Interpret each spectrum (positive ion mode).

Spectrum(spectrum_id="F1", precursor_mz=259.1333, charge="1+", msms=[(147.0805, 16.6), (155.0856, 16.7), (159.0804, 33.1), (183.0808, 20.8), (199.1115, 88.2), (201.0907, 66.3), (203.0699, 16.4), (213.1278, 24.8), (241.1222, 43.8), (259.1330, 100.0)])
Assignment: Ion formula C16H19O3+; adduct and structure open. (p = 0.99). Eluted at 1.9 min.
Peak formulas, by exact mass: 147.0805 = C10H11O+ (loss of C6H8O2) | 155.0856 = C12H11+ (loss of C4H8O3) | 159.0804 = C11H11O+ (loss of C5H8O2) | 183.0808 = C13H11O+ (loss of C3H8O2) | 199.1115 = C14H15O+ (loss of C2H4O2) | 201.0907 = C13H13O2+ (loss of C3H6O) | 203.0699 = C12H11O3+ (loss of C4H8) | 213.1278 = C15H17O+ (loss of CH2O2) | 241.1222 = C16H17O2+ (loss of H2O) | 259.1330 = C16H19O3+ (precursor)

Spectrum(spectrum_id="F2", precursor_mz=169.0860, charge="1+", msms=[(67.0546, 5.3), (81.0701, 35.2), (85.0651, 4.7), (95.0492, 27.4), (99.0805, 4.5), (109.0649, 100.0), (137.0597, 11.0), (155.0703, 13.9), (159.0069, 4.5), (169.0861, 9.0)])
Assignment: Ion formula C9H13O3+; adduct and structure open. (p = 1.00). Eluted at 2.3 min.
Peak formulas, by exact mass: 67.0546 = C5H7+ (loss of C4H6O3) | 81.0701 = C6H9+ (loss of C3H4O3) | 85.0651 = C5H9O+ (loss of C4H4O2) | 95.0492 = C6H7O+ (loss of C3H6O2) | 99.0805 = C6H11O+ (loss of C3H2O2) | 109.0649 = C7H9O+ (loss of C2H4O2) | 137.0597 = C8H9O2+ (loss of CH4O) | 155.0703 = C8H11O3+ (loss of CH2) | 169.0861 = C9H13O3+ (precursor)

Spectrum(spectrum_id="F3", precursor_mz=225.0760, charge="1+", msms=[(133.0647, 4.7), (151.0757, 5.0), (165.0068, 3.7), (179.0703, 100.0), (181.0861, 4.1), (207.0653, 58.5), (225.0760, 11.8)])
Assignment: Likely formula C11H12O5 ([M+H]+, ion C11H13O5+). (p = 0.87). Eluted at 2.6 min.
Peak formulas, by exact mass: 133.0647 = C9H9O+ (loss of C2H4O4) | 151.0757 = C9H11O2+ (loss of C2H2O3) | 179.0703 = C10H11O3+ (loss of CH2O2) | 181.0861 = C10H13O3+ (loss of CO2) | 207.0653 = C11H11O4+ (loss of H2O) | 225.0760 = C11H13O5+ (precursor)

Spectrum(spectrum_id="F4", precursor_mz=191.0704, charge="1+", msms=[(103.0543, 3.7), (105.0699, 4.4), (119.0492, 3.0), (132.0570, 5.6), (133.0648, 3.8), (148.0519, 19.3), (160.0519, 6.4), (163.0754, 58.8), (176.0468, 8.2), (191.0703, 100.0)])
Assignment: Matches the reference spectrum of 3,4-Dimethoxycinnamic acid. Formula C11H12O4, ion [M+H-H2O]+, structure COc1ccc(C=CC(=O)O)cc1OC. Eluted at 2.6 min.
Peak formulas, by exact mass: 103.0543 = C8H7+ (loss of C3H4O3) | 105.0699 = C8H9+ (loss of C3H2O3) | 119.0492 = C8H7O+ (loss of C3H4O2) | 133.0648 = C9H9O+ (loss of C2H2O2) | 148.0519 = C9H8O2+• | 160.0519 = C10H8O2+• | 163.0754 = C10H11O2+ (loss of CO) | 176.0468 = C10H8O3+• | 191.0703 = C11H11O3+ (precursor)

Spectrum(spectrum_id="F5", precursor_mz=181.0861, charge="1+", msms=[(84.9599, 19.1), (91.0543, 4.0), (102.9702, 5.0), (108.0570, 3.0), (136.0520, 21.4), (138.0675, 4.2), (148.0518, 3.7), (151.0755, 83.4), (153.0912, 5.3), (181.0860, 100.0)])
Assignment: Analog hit: (3,5-dimethoxyphenyl)methan-1-ol | COc1cc(CO)cc(OC)c1 | [M+H]+ | delta +12.0000 | +C. Likely C10H12O3, observed as [M+H]+. The link is tentative. Eluted at 2.6 min.
Peak formulas, by exact mass: 91.0543 = C7H7+ (loss of C3H6O3) | 136.0520 = C8H8O2+• | 151.0755 = C9H11O2+ (loss of CH2O) | 181.0860 = C10H13O3+ (precursor)

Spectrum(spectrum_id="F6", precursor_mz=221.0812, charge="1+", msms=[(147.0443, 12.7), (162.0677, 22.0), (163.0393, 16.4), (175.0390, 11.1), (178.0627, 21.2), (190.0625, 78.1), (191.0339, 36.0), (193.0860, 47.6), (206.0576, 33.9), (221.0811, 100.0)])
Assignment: [M+H-H2O]+ of 3,4,5-Trimethoxycinnamic acid (C12H14O5); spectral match. c1(OC)cc(C=CC(=O)O)cc(OC)c1OC A positional isomer or stereoisomer could give the same spectrum. Eluted at 2.6 min.
Peak formulas, by exact mass: 147.0443 = C9H7O2+ coumaroyl acylium | 162.0677 = C10H10O2+• | 163.0393 = C9H7O3+ caffeoyl acylium | 175.0390 = C10H7O3+ (loss of C2H6O) | 178.0627 = C10H10O3+• | 190.0625 = C11H10O3+• | 191.0339 = C10H7O4+ (loss of C2H6) | 193.0860 = C11H13O3+ (loss of CO) | 206.0576 = C11H10O4+• | 221.0811 = C12H13O4+ (precursor)

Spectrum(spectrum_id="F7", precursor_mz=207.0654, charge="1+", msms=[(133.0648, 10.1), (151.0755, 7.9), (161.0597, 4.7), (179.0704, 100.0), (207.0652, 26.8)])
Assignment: Ion formula C11H11O4+; adduct and structure open. (p = 1.00). Eluted at 2.7 min.
Peak formulas, by exact mass: 133.0648 = C9H9O+ (loss of C2H2O3) | 151.0755 = C9H11O2+ (loss of C2O2) | 161.0597 = C10H9O2+ (loss of CH2O2) | 179.0704 = C10H11O3+ (loss of CO) | 207.0652 = C11H11O4+ (precursor)

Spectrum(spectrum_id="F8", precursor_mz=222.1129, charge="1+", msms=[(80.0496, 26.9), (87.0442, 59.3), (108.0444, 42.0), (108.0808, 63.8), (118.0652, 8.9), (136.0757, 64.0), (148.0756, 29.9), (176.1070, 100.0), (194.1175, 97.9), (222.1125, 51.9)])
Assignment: Ion formula C12H16NO3+; adduct and structure open. (p = 0.99). Eluted at 2.7 min.
Peak formulas, by exact mass: 80.0496 = C5H6N+ (loss of C7H10O3) | 87.0442 = C4H7O2+ (loss of C8H9NO) | 108.0444 = C6H6NO+ (loss of C6H10O2) | 108.0808 = C7H10N+ (loss of C5H6O3) | 118.0652 = C8H8N+ (loss of C4H8O3) | 136.0757 = C8H10NO+ (loss of C4H6O2) | 148.0756 = C9H10NO+ (loss of C3H6O2) | 176.1070 = C11H14NO+ (loss of CH2O2) | 194.1175 = C11H16NO2+ (loss of CO) | 222.1125 = C12H16NO3+ (precursor)

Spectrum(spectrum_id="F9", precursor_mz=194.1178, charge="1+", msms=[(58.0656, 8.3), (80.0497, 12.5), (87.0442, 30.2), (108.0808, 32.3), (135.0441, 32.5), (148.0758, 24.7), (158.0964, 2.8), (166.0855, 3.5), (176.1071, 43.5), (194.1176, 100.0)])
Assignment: Ion formula C11H16NO2+; adduct and structure open. (p = 0.99) Possibly an in-source product of F8. Eluted at 2.7 min.
Peak formulas, by exact mass: 58.0656 = C3H8N+ (loss of C8H8O2) | 80.0497 = C5H6N+ (loss of C6H10O2) | 87.0442 = C4H7O2+ (loss of C7H9N) | 108.0808 = C7H10N+ (loss of C4H6O2) | 135.0441 = C8H7O2+ (loss of C3H9N) | 148.0758 = C9H10NO+ (loss of C2H6O) | 158.0964 = C11H12N+ (loss of 2 H2O) | 166.0855 = C9H12NO2+ (loss of C2H4) | 176.1071 = C11H14NO+ (loss of H2O) | 194.1176 = C11H16NO2+ (precursor)

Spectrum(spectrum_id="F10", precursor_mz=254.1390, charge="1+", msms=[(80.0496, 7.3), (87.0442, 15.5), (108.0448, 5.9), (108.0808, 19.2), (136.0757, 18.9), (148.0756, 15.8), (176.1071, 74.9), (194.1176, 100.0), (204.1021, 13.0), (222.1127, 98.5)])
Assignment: Likely formula C13H19NO4 ([M+H]+, ion C13H20NO4+). (p = 0.97). Eluted at 2.8 min.
Peak formulas, by exact mass: 80.0496 = C5H6N+ (loss of C8H14O4) | 87.0442 = C4H7O2+ (loss of C9H13NO2) | 108.0448 = C6H6NO+ (loss of C7H14O3) | 108.0808 = C7H10N+ (loss of C6H10O4) | 136.0757 = C8H10NO+ (loss of C5H10O3) | 148.0756 = C9H10NO+ (loss of C4H10O3) | 176.1071 = C11H14NO+ (loss of C2H6O3) | 194.1176 = C11H16NO2+ (loss of C2H4O2) | 204.1021 = C12H14NO2+ (loss of CH6O2) | 222.1127 = C12H16NO3+ (loss of CH4O)

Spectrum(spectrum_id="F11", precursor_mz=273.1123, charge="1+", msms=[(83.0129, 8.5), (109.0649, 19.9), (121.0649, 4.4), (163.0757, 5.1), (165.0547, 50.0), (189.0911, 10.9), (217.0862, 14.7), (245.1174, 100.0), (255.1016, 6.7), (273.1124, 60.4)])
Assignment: Ion formula C16H17O4+; adduct and structure open. (p = 1.00). Eluted at 2.8 min.
Peak formulas, by exact mass: 83.0129 = C4H3O2+ (loss of C12H14O2) | 109.0649 = C7H9O+ (loss of C9H8O3) | 121.0649 = C8H9O+ (loss of C8H8O3) | 163.0757 = C10H11O2+ (loss of C6H6O2) | 165.0547 = C9H9O3+ (loss of C7H8O) | 189.0911 = C12H13O2+ (loss of C4H4O2) | 217.0862 = C13H13O3+ (loss of C3H4O) | 245.1174 = C15H17O3+ (loss of CO) | 255.1016 = C16H15O3+ (loss of H2O) | 273.1124 = C16H17O4+ (precursor)

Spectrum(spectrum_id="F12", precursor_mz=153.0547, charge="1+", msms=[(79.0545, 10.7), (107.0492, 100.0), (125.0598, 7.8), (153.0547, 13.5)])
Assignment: Ion formula C8H9O3+; adduct and structure open. (p = 1.00). Eluted at 2.8 min.
Peak formulas, by exact mass: 79.0545 = C6H7+ (loss of C2H2O3) | 107.0492 = C7H7O+ (loss of CH2O2) | 125.0598 = C7H9O2+ (loss of CO) | 153.0547 = C8H9O3+ (precursor)

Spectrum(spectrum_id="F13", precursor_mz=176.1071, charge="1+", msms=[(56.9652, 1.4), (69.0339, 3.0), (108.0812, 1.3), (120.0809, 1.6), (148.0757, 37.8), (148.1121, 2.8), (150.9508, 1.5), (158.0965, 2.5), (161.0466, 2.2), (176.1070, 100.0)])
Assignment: Ion formula C11H14NO+; adduct and structure open. (p = 0.97). Eluted at 2.8 min.
Peak formulas, by exact mass: 69.0339 = C4H5O+ (loss of C7H9N) | 120.0809 = C8H10N+ (loss of C3H4O) | 148.0757 = C9H10NO+ (loss of C2H4) | 148.1121 = C10H14N+ (loss of CO) | 158.0965 = C11H12N+ (loss of H2O) | 176.1070 = C11H14NO+ (precursor)

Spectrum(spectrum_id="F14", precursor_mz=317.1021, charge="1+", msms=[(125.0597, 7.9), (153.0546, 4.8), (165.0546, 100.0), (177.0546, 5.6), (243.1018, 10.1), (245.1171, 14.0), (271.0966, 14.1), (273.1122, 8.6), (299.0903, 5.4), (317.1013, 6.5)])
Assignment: Ion formula C17H17O6+; adduct and structure open. (p = 0.99). Eluted at 2.8 min.
Peak formulas, by exact mass: 125.0597 = C7H9O2+ (loss of C10H8O4) | 153.0546 = C8H9O3+ (loss of C9H8O3) | 165.0546 = C9H9O3+ (loss of C8H8O3) | 177.0546 = C10H9O3+ (loss of C7H8O3) | 243.1018 = C15H15O3+ (loss of C2H2O3) | 245.1171 = C15H17O3+ (loss of C2O3) | 271.0966 = C16H15O4+ (loss of CH2O2) | 273.1122 = C16H17O4+ (loss of CO2) | 317.1013 = C17H17O6+ (precursor)

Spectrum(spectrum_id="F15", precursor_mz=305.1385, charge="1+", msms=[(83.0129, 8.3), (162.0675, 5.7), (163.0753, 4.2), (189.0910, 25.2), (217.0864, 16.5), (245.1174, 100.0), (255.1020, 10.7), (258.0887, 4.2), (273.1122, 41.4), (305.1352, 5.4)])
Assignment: Ion formula C17H21O5+; adduct and structure open. (p = 0.99). Eluted at 2.8 min.
Peak formulas, by exact mass: 83.0129 = C4H3O2+ | 163.0753 = C10H11O2+ (loss of C7H10O3) | 189.0910 = C12H13O2+ (loss of C5H8O3) | 217.0864 = C13H13O3+ (loss of C4H8O2) | 245.1174 = C15H17O3+ (loss of C2H4O2) | 255.1020 = C16H15O3+ (loss of CH6O2) | 273.1122 = C16H17O4+ (loss of CH4O) | 305.1352 = C17H21O5+ (precursor)

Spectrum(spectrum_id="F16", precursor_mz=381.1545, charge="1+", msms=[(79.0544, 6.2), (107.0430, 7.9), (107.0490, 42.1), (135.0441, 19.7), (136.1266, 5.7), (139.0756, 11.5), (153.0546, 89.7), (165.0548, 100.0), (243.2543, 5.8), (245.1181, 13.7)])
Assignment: Level 3: C19H24O8 | [M+H]+ | methyl 4-(4,6-dihydroxy-5-methoxy-2,5-dimethyl-3-oxocyclohexen-1-yl)oxy-2-hydroxy-3,6-dimethylbenzoate or isomer | C1(=O)C(C)=C(Oc2cc(C)c(C(=O)OC)c(O)c2C)C(O)C(C)(OC)C1O Could also be methyl 2-(4,5-dihydroxy-6-methoxy-3,6-dimethyl-2-oxocyclohex-3-en-1-yl)oxy-4-hydroxy-3,6-dimethylbenzoate (COC(=O)c1c(C)cc(O)c(C)c1OC1C(=O)C(C)=C(O)C(O)C1(C)OC). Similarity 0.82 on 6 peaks. Eluted at 2.8 min.
Peak formulas, by exact mass: 107.0490 = C7H7O+ | 135.0441 = C8H7O2+ | 139.0756 = C8H11O2+ | 153.0546 = C8H9O3+ | 165.0548 = C9H9O3+ | 245.1181 = C15H17O3+ (loss of C4H8O5)

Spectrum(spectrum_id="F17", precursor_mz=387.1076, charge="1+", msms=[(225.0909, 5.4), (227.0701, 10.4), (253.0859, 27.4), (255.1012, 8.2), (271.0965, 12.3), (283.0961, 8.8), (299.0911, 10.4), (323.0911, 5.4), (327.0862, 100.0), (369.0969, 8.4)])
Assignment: 2-[3-[3-hydroxy-4-(4-hydroxyphenyl)-2,5-dimethoxyphenyl]-5-oxo-2H-furan-2-yl]acetic acid, C20H18O8, [M+H]+, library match (level 2). SMILES COc1cc(C2=CC(=O)OC2CC(=O)O)c(OC)c(O)c1-c1ccc(O)cc1. Eluted at 2.9 min.
Peak formulas, by exact mass: 225.0909 = C15H13O2+ (loss of C5H6O6) | 227.0701 = C14H11O3+ (loss of C6H8O5) | 253.0859 = C16H13O3+ (loss of C4H6O5) | 255.1012 = C16H15O3+ (loss of C4H4O5) | 271.0965 = C16H15O4+ (loss of C4H4O4) | 283.0961 = C17H15O4+ (loss of C3H4O4) | 299.0911 = C17H15O5+ (loss of C3H4O3) | 323.0911 = C19H15O5+ (loss of CH2O2 + H2O) | 327.0862 = C18H15O6+ (loss of C2H4O2) | 369.0969 = C20H17O7+ (loss of H2O)

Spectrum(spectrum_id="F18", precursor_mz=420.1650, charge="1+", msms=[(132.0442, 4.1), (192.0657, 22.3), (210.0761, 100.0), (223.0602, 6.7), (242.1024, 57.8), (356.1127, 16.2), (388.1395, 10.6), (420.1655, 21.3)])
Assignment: Likely formula C21H25NO8 ([M+H]+, ion C21H26NO8+). (p = 0.95). Eluted at 2.9 min.
Peak formulas, by exact mass: 132.0442 = C8H6NO+ | 192.0657 = C10H10NO3+ | 210.0761 = C10H12NO4+ | 223.0602 = C11H11O5+ (loss of C10H15NO3) | 242.1024 = C11H16NO5+ (loss of C10H10O3) | 356.1127 = C19H18NO6+ (loss of C2H8O2) | 388.1395 = C20H22NO7+ (loss of CH4O) | 420.1655 = C21H26NO8+ (precursor)
Candidates for C21H25NO8 [M+H]+, with the chance of each: COC(=O)C1=C(C)N=C(C)C(C(=O)OC)C1c1cc(C(=O)OC)c(OC)cc1OC, p=11% | other, p=89%

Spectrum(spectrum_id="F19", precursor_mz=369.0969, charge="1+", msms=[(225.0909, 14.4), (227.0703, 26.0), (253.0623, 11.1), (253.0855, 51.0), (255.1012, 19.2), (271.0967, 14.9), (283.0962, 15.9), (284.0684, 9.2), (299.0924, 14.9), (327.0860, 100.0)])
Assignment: Likely formula C20H16O7 ([M+H]+, ion C20H17O7+). (p = 0.90). Eluted at 2.9 min.
Peak formulas, by exact mass: 225.0909 = C15H13O2+ (loss of C5H4O5) | 227.0703 = C14H11O3+ (loss of C6H6O4) | 253.0855 = C16H13O3+ (loss of C4H4O4) | 255.1012 = C16H15O3+ (loss of C4H2O4) | 271.0967 = C16H15O4+ (loss of C4H2O3) | 283.0962 = C17H15O4+ (loss of C3H2O3) | 299.0924 = C17H15O5+ (loss of C3H2O2) | 327.0860 = C18H15O6+ (loss of C2H2O)

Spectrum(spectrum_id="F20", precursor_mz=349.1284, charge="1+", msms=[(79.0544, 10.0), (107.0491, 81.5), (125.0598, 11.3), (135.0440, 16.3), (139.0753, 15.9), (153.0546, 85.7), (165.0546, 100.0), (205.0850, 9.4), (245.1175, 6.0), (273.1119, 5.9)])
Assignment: Ion formula C18H21O7+; adduct and structure open. (p = 1.00). Eluted at 3.0 min.
Peak formulas, by exact mass: 79.0544 = C6H7+ | 107.0491 = C7H7O+ | 125.0598 = C7H9O2+ | 135.0440 = C8H7O2+ | 139.0753 = C8H11O2+ | 153.0546 = C8H9O3+ (loss of C10H12O4) | 165.0546 = C9H9O3+ (loss of C9H12O4) | 205.0850 = C12H13O3+ (loss of C6H8O4) | 245.1175 = C15H17O3+ (loss of C3H4O4) | 273.1119 = C16H17O4+ (loss of C2H4O3)

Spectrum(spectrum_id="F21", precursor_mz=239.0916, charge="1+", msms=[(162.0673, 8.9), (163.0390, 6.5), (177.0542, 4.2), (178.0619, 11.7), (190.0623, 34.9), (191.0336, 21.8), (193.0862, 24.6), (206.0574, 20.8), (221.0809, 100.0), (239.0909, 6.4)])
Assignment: Level 2: 3,4,5-Trimethoxycinnamic acid | C12H14O5 | [M+H]+ | COc1cc(C=CC(=O)O)cc(OC)c1OC. Eluted at 3.1 min.
Peak formulas, by exact mass: 163.0390 = C9H7O3+ caffeoyl acylium | 177.0542 = C10H9O3+ feruloyl acylium | 178.0619 = C10H10O3+• | 190.0623 = C11H10O3+• | 191.0336 = C10H7O4+ (loss of C2H8O) | 193.0862 = C11H13O3+ (loss of CH2O2) | 206.0574 = C11H10O4+• | 221.0809 = C12H13O4+ (loss of H2O) | 239.0909 = C12H15O5+ (precursor)

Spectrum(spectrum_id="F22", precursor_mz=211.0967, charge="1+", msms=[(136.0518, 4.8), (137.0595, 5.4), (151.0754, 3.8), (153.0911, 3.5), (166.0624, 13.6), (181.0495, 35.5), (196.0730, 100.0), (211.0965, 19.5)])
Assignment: Ion formula C11H15O4+; adduct and structure open. (p = 1.00). Eluted at 3.2 min.
Peak formulas, by exact mass: 137.0595 = C8H9O2+ (loss of C3H6O2) | 166.0624 = C9H10O3+• | 181.0495 = C9H9O4+ (loss of C2H6) | 196.0730 = C10H12O4+• | 211.0965 = C11H15O4+ (precursor)
Candidates for C11H16O5 [M+H-H2O]+, with the chance of each: (2,3,4,5-tetramethoxyphenyl)methanol, COc1cc(CO)c(OC)c(OC)c1OC, p=21% | (2,3,4,6-tetramethoxyphenyl)methanol, COc1cc(OC)c(OC)c(OC)c1CO, p=19% | (2,3,5,6-tetramethoxyphenyl)methanol, COc1cc(OC)c(OC)c(CO)c1OC, p=9% | other, p=51%

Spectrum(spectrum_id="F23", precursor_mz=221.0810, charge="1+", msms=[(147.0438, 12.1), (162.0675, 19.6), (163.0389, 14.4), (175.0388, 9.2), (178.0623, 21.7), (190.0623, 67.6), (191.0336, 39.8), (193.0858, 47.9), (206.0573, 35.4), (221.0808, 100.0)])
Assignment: [M+H-H2O]+ of 3,4,5-Trimethoxycinnamic acid (C12H14O5); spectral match. O(C)c1cc(C=CC(=O)O)cc(OC)c1OC. Eluted at 3.4 min.
Peak formulas, by exact mass: 147.0438 = C9H7O2+ coumaroyl acylium | 162.0675 = C10H10O2+• | 163.0389 = C9H7O3+ caffeoyl acylium | 175.0388 = C10H7O3+ (loss of C2H6O) | 178.0623 = C10H10O3+• | 190.0623 = C11H10O3+• | 191.0336 = C10H7O4+ (loss of C2H6) | 193.0858 = C11H13O3+ (loss of CO) | 206.0573 = C11H10O4+• | 221.0808 = C12H13O4+ (precursor)

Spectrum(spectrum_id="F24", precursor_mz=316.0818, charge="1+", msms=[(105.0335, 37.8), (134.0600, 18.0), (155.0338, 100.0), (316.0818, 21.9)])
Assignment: Likely formula C16H13NO6 ([M+H]+, ion C16H14NO6+). (p = 0.94). Eluted at 3.6 min.
Peak formulas, by exact mass: 105.0335 = C7H5O+ | 134.0600 = C8H8NO+ (loss of C8H6O5) | 155.0338 = C7H7O4+ (loss of C9H7NO2) | 316.0818 = C16H14NO6+ (precursor)

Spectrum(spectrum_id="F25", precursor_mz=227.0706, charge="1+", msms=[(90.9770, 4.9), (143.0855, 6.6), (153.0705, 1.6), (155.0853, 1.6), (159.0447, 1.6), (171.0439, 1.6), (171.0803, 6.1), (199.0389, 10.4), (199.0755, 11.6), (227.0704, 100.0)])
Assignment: Ion formula C14H11O3+; adduct and structure open. Likely class: Coumarins and derivatives. (p = 1.00). Eluted at 3.9 min.
Peak formulas, by exact mass: 143.0855 = C11H11+ (loss of C3O3) | 153.0705 = C12H9+ (loss of C2H2O3) | 155.0853 = C12H11+ (loss of C2O3) | 159.0447 = C10H7O2+ (loss of C4H4O) | 171.0439 = C11H7O2+ (loss of C3H4O) | 171.0803 = C12H11O+ (loss of C2O2) | 199.0389 = C12H7O3+ (loss of C2H4) | 199.0755 = C13H11O2+ (loss of CO) | 227.0704 = C14H11O3+ (precursor)

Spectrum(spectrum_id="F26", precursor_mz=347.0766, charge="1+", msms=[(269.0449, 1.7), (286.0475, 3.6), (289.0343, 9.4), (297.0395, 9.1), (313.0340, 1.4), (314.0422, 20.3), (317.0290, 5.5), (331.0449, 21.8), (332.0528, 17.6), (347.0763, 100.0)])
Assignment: C17H14O8, seen as [M+H]+. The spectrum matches Axillarin, COc1c(O)cc2oc(-c3ccc(O)c(O)c3)c(OC)c(=O)c2c1O (MSI level 2). Eluted at 4.0 min.
Peak formulas, by exact mass: 269.0449 = C15H9O5+ (loss of C2H6O3) | 286.0475 = C15H10O6+• | 289.0343 = C14H9O7+ (loss of C3H6O) | 297.0395 = C16H9O6+ (loss of CH6O2) | 313.0340 = C16H9O7+ (loss of CH6O) | 314.0422 = C16H10O7+• | 317.0290 = C15H9O8+ (loss of C2H6) | 331.0449 = C16H11O8+ (loss of CH4) | 332.0528 = C16H12O8+• | 347.0763 = C17H15O8+ (precursor)

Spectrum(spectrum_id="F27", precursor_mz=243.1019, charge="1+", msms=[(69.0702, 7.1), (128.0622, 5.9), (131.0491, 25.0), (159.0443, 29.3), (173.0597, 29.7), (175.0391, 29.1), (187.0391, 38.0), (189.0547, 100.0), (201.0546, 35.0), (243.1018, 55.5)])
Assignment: Ion formula C15H15O3+; adduct and structure open. Likely class: Coumarins and derivatives. (p = 1.00). Eluted at 4.3 min.
Peak formulas, by exact mass: 69.0702 = C5H9+ (loss of C10H6O3) | 131.0491 = C9H7O+ (loss of C6H8O2) | 159.0443 = C10H7O2+ (loss of C5H8O) | 173.0597 = C11H9O2+ (loss of C4H6O) | 175.0391 = C10H7O3+ (loss of C5H8) | 187.0391 = C11H7O3+ (loss of C4H8) | 189.0547 = C11H9O3+ (loss of C4H6) | 201.0546 = C12H9O3+ (loss of C3H6) | 243.1018 = C15H15O3+ (precursor)

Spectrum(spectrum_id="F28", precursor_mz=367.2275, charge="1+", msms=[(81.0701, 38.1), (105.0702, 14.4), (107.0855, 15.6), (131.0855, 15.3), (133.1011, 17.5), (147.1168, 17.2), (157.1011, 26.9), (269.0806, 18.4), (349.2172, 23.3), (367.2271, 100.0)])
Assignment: Ion formula C24H31O3+; adduct and structure open. (p = 0.99). Eluted at 4.4 min.
Peak formulas, by exact mass: 81.0701 = C6H9+ | 105.0702 = C8H9+ | 107.0855 = C8H11+ | 131.0855 = C10H11+ | 133.1011 = C10H13+ | 147.1168 = C11H15+ | 157.1011 = C12H13+ | 349.2172 = C24H29O2+ (loss of H2O) | 367.2271 = C24H31O3+ (precursor)

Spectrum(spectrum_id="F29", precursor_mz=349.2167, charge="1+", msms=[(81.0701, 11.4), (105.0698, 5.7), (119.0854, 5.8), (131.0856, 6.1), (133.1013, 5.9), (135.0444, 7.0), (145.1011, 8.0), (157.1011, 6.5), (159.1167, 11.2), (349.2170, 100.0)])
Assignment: Ion formula probably C24H29O2+. (p = 0.79) Co-elutes with F28, which gives this ion as a fragment: possibly formed in the source. Eluted at 4.5 min.
Peak formulas, by exact mass: 81.0701 = C6H9+ | 105.0698 = C8H9+ | 119.0854 = C9H11+ | 131.0856 = C10H11+ | 133.1013 = C10H13+ | 135.0444 = C8H7O2+ | 145.1011 = C11H13+ | 157.1011 = C12H13+ (loss of C12H16O2) | 159.1167 = C12H15+ (loss of C12H14O2) | 349.2170 = C24H29O2+ (precursor)

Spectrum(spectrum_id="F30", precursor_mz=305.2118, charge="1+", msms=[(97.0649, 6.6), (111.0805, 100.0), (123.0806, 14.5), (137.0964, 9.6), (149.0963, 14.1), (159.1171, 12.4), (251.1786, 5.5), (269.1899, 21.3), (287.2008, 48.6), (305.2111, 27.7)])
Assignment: Likely formula C19H28O3 ([M+H]+, ion C19H29O3+). (p = 0.95). Eluted at 4.6 min.
Peak formulas, by exact mass: 97.0649 = C6H9O+ | 111.0805 = C7H11O+ (loss of C12H18O2) | 123.0806 = C8H11O+ (loss of C11H18O2) | 137.0964 = C9H13O+ (loss of C10H16O2) | 149.0963 = C10H13O+ (loss of C9H16O2) | 159.1171 = C12H15+ (loss of C7H14O3) | 251.1786 = C19H23+ (loss of 3 H2O) | 269.1899 = C19H25O+ (loss of 2 H2O) | 287.2008 = C19H27O2+ (loss of H2O) | 305.2111 = C19H29O3+ (precursor)
Candidates for C19H28O3 [M+H]+, with the chance of each: CC1=C2CCC34CC(CCC3C2(C)CCC1=O)C(O)(CO)C4, p=35% | other, p=65%

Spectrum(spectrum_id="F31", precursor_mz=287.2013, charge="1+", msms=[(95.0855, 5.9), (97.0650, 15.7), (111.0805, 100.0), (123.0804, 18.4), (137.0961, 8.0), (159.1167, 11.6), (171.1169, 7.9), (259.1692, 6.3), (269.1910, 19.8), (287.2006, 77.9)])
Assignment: Ion formula C19H27O2+; adduct and structure open. (p = 1.00) Co-elutes with F30, which gives this ion as a fragment: possibly formed in the source. Eluted at 4.7 min.
Peak formulas, by exact mass: 95.0855 = C7H11+ (loss of C12H16O2) | 97.0650 = C6H9O+ (loss of C13H18O) | 111.0805 = C7H11O+ (loss of C12H16O) | 123.0804 = C8H11O+ (loss of C11H16O) | 137.0961 = C9H13O+ (loss of C10H14O) | 159.1167 = C12H15+ (loss of C7H12O2) | 171.1169 = C13H15+ (loss of C6H12O2) | 259.1692 = C17H23O2+ (loss of C2H4) | 269.1910 = C19H25O+ (loss of H2O) | 287.2006 = C19H27O2+ (precursor)

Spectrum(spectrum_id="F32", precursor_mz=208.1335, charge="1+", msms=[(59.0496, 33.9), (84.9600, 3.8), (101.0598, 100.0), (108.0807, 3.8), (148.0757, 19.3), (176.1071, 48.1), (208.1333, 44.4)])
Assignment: Ion formula C12H18NO2+; adduct and structure open. (p = 0.98). Eluted at 5.0 min.
Peak formulas, by exact mass: 59.0496 = C3H7O+ (loss of C9H11NO) | 101.0598 = C5H9O2+ (loss of C7H9N) | 148.0757 = C9H10NO+ (loss of C3H8O) | 176.1071 = C11H14NO+ (loss of CH4O) | 208.1333 = C12H18NO2+ (precursor)

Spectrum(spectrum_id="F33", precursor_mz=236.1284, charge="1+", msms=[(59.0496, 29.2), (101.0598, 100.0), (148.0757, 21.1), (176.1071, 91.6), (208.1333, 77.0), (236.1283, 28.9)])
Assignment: Ion formula C13H18NO3+; adduct and structure open. (p = 0.96). Eluted at 5.0 min.
Peak formulas, by exact mass: 59.0496 = C3H7O+ (loss of C10H11NO2) | 101.0598 = C5H9O2+ (loss of C8H9NO) | 148.0757 = C9H10NO+ (loss of C4H8O2) | 176.1071 = C11H14NO+ (loss of C2H4O2) | 208.1333 = C12H18NO2+ (loss of CO) | 236.1283 = C13H18NO3+ (precursor)

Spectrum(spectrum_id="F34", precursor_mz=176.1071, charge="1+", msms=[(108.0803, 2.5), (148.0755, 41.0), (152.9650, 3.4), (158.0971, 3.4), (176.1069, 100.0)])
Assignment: Ion formula C11H14NO+; adduct and structure open. May be an in-source fragment. (p = 0.99). Eluted at 5.0 min.
Peak formulas, by exact mass: 108.0803 = C7H10N+ (loss of C4H4O) | 148.0755 = C9H10NO+ (loss of C2H4) | 158.0971 = C11H12N+ (loss of H2O) | 176.1069 = C11H14NO+ (precursor)

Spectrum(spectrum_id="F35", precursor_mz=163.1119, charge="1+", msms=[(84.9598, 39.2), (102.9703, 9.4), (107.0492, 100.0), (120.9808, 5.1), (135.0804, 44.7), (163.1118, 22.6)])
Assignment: Ion formula C11H15O+; adduct and structure open. (p = 0.99). Eluted at 5.0 min.
Peak formulas, by exact mass: 107.0492 = C7H7O+ (loss of C4H8) | 135.0804 = C9H11O+ (loss of C2H4) | 163.1118 = C11H15O+ (precursor)

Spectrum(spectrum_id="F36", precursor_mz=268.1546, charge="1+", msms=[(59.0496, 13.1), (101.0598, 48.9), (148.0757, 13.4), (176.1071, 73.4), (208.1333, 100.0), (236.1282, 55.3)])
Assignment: Ion formula C14H22NO4+; adduct and structure open. (p = 0.98). Eluted at 5.0 min.
Peak formulas, by exact mass: 59.0496 = C3H7O+ | 101.0598 = C5H9O2+ (loss of C9H13NO2) | 148.0757 = C9H10NO+ (loss of C5H12O3) | 176.1071 = C11H14NO+ (loss of C3H8O3) | 208.1333 = C12H18NO2+ (loss of C2H4O2) | 236.1282 = C13H18NO3+ (loss of CH4O)

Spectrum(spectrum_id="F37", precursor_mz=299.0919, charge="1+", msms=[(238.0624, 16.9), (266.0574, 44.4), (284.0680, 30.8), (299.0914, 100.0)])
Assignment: Putatively 5-hydroxy-6,7-dimethoxyflavone (C17H14O5, [M+H]+): COc1cc2oc(-c3ccccc3)cc(=O)c2c(O)c1OC. Eluted at 5.3 min.
Peak formulas, by exact mass: 238.0624 = C15H10O3+• | 266.0574 = C16H10O4+• | 284.0680 = C16H12O5+• | 299.0914 = C17H15O5+ (precursor)

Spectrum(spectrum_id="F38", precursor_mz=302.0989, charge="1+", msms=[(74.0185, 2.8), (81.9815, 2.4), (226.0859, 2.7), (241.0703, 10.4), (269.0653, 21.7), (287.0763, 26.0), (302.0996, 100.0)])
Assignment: Unknown. Eluted at 5.4 min.

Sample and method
MS platform: Q Exactive
Preparation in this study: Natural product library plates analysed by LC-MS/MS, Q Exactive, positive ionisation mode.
Sample metadata: material: natural product library plate; method: Q Exactive, positive mode
Dataset: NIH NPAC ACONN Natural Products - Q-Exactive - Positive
Keywords: Natural Products
